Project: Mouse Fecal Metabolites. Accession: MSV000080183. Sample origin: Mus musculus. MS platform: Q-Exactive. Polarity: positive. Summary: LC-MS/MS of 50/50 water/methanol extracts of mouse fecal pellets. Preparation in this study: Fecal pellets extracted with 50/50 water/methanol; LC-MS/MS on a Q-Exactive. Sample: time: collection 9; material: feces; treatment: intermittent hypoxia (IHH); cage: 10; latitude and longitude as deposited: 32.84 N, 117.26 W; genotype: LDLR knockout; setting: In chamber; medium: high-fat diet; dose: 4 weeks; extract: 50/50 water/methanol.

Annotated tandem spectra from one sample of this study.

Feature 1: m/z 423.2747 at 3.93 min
'81.0700' '22', '93.0698' '14', '95.0855' '34' "C7H11+", '105.0699' '13' "C8H9+", '107.0855' '18' "C8H11+", '109.1011' '12', '119.0857' '17' "C9H11+", '121.1012' '15', '133.1013' '19' "C10H13+", '145.1015' '22' "C11H13+"
'147.1171' '15' "C11H15+", '157.1013' '22' "C12H13+", '159.1166' '18' "C12H15+", '171.1170' '12' "C13H15+", '173.1332' '13' "C13H17+", '183.1173' '13' "C14H15+", '185.1329' '11' "C14H17+", '197.1356' '11', '199.1484' '11' "C15H19+", '209.1330' '13' "C16H17+"
'211.1479' '15' "C16H19+", '225.1639' '11' "C17H21+ loss of C7H18O6", '227.1433' '13' "C16H19O+ loss of C8H20O5", '333.2201' '20', '335.2359' '22', '351.2314' '43' "C24H31O2+ loss of H8O4", '352.2351' '18', '353.2473' '86', '354.2505' '17', '369.2425' '54' "C24H33O3+ loss of 3 H2O"
'370.2463' '22', '371.2582' '86', '372.2620' '11', '387.2528' '100' "C24H35O4+ loss of 2 H2O", '388.2570' '36', '389.2671' '20'
Result: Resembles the [M+H-2H2O]+ spectrum of 3alpha,6beta,7beta,12alpha-Tetrahydroxy-5beta-cholan-24-oic Acid (CC(CCC(=O)O)C1CCC2C3C(O)C(O)C4CC(O)CCC4(C)C3CC(O)C12C, m/z 389.2686); the precursor differs by +H2O2. That gives C24H39O6+. The link is tentative.

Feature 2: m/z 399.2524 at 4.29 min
'67.0545' '15' "C5H7+", '69.0701' '14' "C5H9+", '71.0857' '15' "C5H11+", '81.0699' '32' "C6H9+", '93.0698' '21' "C7H9+", '95.0854' '43' "C7H11+", '107.0856' '19' "C8H11+", '109.1012' '34' "C8H13+", '111.0440' '15' "C6H7O2+", '113.0596' '12' "C6H9O2+"
'119.0858' '12' "C9H11+", '121.1014' '25' "C9H13+", '123.1170' '17' "C9H15+", '131.0855' '13' "C10H11+", '133.1014' '20' "C10H13+", '135.1186' '19', '145.1030' '14', '147.1170' '19' "C11H15+", '159.0803' '28' "C11H11O+", '163.1479' '13' "C12H19+"
'171.0804' '100' "C12H11O+", '172.0844' '15', '187.1482' '22' "C14H19+", '195.0837' '16', '197.0963' '58' "C14H13O+", '205.1587' '12' "C14H21O+ loss of C11H14O3", '209.0968' '18' "C15H13O+ loss of C10H22O3", '223.1694' '30' "C14H23O2+ loss of C11H12O2", '257.1164' '26' "C16H17O3+ loss of C9H18O", '265.1219' '12'
'271.1368' '13', '283.1310' '14' "C18H19O3+ loss of C7H16O", '297.1472' '22' "C19H21O3+ loss of C6H14O", '363.2320' '26' "C25H31O2+ loss of 2 H2O", '381.2426' '44' "C25H33O3+ loss of H2O", '382.2464' '19'
Result: Composition C25H35O4+; not identified further. (p = 0.99)

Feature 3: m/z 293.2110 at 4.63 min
'55.0547' '50' "C4H7+", '67.0545' '62' "C5H7+", '69.0701' '48' "C5H9+", '71.0857' '42', '79.0542' '42' "C6H7+", '81.0699' '93' "C6H9+", '83.0856' '45' "C6H11+", '85.0656' '27', '91.0551' '27' "C7H7+", '93.0698' '76' "C7H9+"
'95.0500' '48' "C6H7O+ loss of C12H22O2", '95.0855' '77' "C7H11+ loss of C11H18O3", '99.0814' '33', '105.0709' '37' "C8H9+ loss of C10H20O3", '107.0855' '92' "C8H11+ loss of C10H18O3", '109.1012' '60' "C8H13+ loss of C10H16O3", '111.0816' '32', '119.0857' '46' "C9H11+ loss of C9H18O3", '121.1026' '52', '123.0819' '35'
'125.0961' '41' "C8H13O+ loss of C10H16O2", '131.0871' '31', '133.1014' '52' "C10H13+ loss of C8H16O3", '135.1169' '46' "C10H15+ loss of C8H14O3", '137.0980' '36', '145.1030' '37', '147.1171' '41' "C11H15+ loss of C7H14O3", '149.0965' '54' "C10H13O+ loss of C8H16O2", '151.1119' '100' "C10H15O+ loss of C8H14O2", '159.1170' '45' "C12H15+ loss of C6H14O3"
'161.1344' '35', '163.1116' '41' "C11H15O+ loss of C7H14O2", '191.1452' '27', '275.2003' '97' "C18H27O2+ loss of H2O", '276.2084' '28', '277.2159' '79'
Result: C18H32O5, seen as [M+H-2H2O]+: FA 18:2;O3.

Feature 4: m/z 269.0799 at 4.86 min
'69.0707' '3', '81.0700' '3', '91.0550' '2' "C7H7+ loss of C9H6O4", '95.0855' '3', '103.0543' '3' "C8H7+ loss of C8H6O4", '109.1024' '2', '131.0493' '37' "C9H7O+ loss of C7H6O3", '165.0568' '2', '167.0339' '48' "C8H7O4+ loss of C8H6", '185.0472' '2'
'269.0803' '100' "C16H13O4+ precursor"
Result: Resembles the [M+H]+ spectrum of 5-hydroxy-7-methoxy-2-phenyl-2,3-dihydrochromen-4-one (COc1cc(O)c2c(c1)OC(c1ccccc1)CC2=O, m/z 271.0965); the precursor differs by -H2. Likely C16H12O4, observed as [M+H]+. Probably two fewer hydrogens (one more ring or double bond); the site is not known. The scaffold is a hypothesis.

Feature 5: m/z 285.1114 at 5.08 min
'55.0551' '2', '57.0703' '4', '67.0551' '2', '69.0702' '3' "C5H9+", '71.0864' '3', '81.0700' '4' "C6H9+", '83.0864' '4' "C6H11+", '85.1020' '2', '91.0552' '2' "C7H7+ loss of C10H10O4", '93.0707' '2' "C7H9+ loss of C10H8O4"
'95.0855' '6' "C7H11+ loss of C10H6O4", '103.0554' '3', '109.1014' '4', '121.1026' '3', '123.1183' '2', '131.0493' '31' "C9H7O+ loss of C8H10O3", '131.0873' '2', '132.0528' '4', '133.1029' '2', '135.1186' '2'
'149.1347' '2', '159.1190' '2', '171.0806' '4', '179.0732' '2', '181.0496' '42' "C9H9O4+ loss of C8H8", '182.0558' '4', '241.1984' '2', '285.1115' '100' "C17H17O4+ precursor"
Result: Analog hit: 5-hydroxy-7-methoxy-2-phenyl-2,3-dihydrochromen-4-one | COc1cc(O)c2c(c1)OC(c1ccccc1)CC2=O | [M+H]+ | delta +14.0157 | +CH2. Formula C17H16O4, [M+H]+. The formula is firmer than the structure.

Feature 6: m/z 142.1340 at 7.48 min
'56.0499' '55' "C3H6N+ loss of C4H10N2", '56.9427' '15', '58.0656' '20' "C3H8N+ loss of C4H8N2", '59.0608' '87' "C2H7N2+ loss of C5H9N", '60.0448' '15', '70.0654' '35' "C4H8N+ loss of C3H8N2", '72.0810' '38' "C4H10N+ loss of C3H6N2", '72.9374' '39', '73.0763' '13' "C3H9N2+ loss of C4H7N", '83.0605' '26' "C4H7N2+ loss of C3H9N"
'84.0809' '63' "C5H10N+ loss of C2H6N2", '85.0397' '12', '85.0762' '13' "C4H9N2+ loss of C3H7N", '86.0965' '18' "C5H12N+ loss of C2H4N2", '88.0394' '18', '90.9477' '26', '96.0556' '13', '97.0761' '46' "C5H9N2+ loss of C2H7N", '98.0603' '16', '98.0723' '18' "C4H8N3+ loss of C3H8"
'98.0965' '100' "C6H12N+ loss of CH4N2", '99.0554' '12', '99.0917' '26' "C5H11N2+ loss of C2H5N", '100.0506' '90', '100.0764' '12', '100.0869' '41' "C4H10N3+ loss of C3H6", '101.0710' '52', '111.0917' '13' "C6H11N2+ loss of CH5N", '113.1073' '12' "C6H13N2+ loss of CH3N", '113.9638' '89'
'116.9719' '32', '118.9675' '44', '125.0712' '12', '125.1075' '54' "C7H13N2+ loss of NH3", '131.9745' '43', '142.1357' '33'
Result: Composition C7H16N3+; not identified further. (p = 0.96)
